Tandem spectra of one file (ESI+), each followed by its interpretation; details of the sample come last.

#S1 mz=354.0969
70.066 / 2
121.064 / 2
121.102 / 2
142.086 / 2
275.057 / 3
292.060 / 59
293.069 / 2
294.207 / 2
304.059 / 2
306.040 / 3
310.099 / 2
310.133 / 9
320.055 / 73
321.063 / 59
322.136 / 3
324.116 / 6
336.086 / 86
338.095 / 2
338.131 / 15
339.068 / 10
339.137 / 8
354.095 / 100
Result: Ion C19H16NO6+, likely [M+H]+ of C19H15NO6; structure open. CE 27.5.
Peak formulas, by exact mass: m/z 354.095 precursor; m/z 336.086 C19H14NO5+ loss of H2O; m/z 321.063 C18H11NO5+•; m/z 320.055 C18H10NO5+ loss of CH6O; m/z 292.060 C17H10NO4+ loss of C2H6O2

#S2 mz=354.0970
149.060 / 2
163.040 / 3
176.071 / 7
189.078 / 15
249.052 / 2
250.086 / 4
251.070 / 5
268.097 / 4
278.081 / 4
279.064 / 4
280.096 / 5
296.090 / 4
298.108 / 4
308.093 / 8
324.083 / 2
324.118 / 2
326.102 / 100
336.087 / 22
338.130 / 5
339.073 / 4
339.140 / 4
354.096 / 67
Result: Ion C19H16NO6+, likely [M+H]+ of C19H15NO6; structure open. CE 27.5.
Peak formulas, by exact mass: m/z 354.096 precursor; m/z 336.087 C19H14NO5+ loss of H2O; m/z 326.102 C18H16NO5+ loss of CO; m/z 280.096 C17H14NO3+ loss of C2H2O3; m/z 279.064 C17H11O4+ loss of C2H5NO2; m/z 278.081 C17H12NO3+ loss of C2H4O3; m/z 251.070 C16H11O3+; m/z 189.078 C11H11NO2+•; m/z 176.071 C10H10NO2+

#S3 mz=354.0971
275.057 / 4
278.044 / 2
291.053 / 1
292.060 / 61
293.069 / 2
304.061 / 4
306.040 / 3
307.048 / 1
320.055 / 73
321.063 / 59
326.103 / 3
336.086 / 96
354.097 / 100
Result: Ion C19H16NO6+, likely [M+H]+ of C19H15NO6; structure open. CE 27.5.
Peak formulas, by exact mass: m/z 354.097 precursor; m/z 336.086 C19H14NO5+ loss of H2O; m/z 321.063 C18H11NO5+•; m/z 320.055 C18H10NO5+ loss of CH6O; m/z 304.061 C18H10NO4+ loss of CH6O2; m/z 292.060 C17H10NO4+ loss of C2H6O2

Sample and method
Source given for the study: Coptis chinensis
Instrument: Q Exactive
Data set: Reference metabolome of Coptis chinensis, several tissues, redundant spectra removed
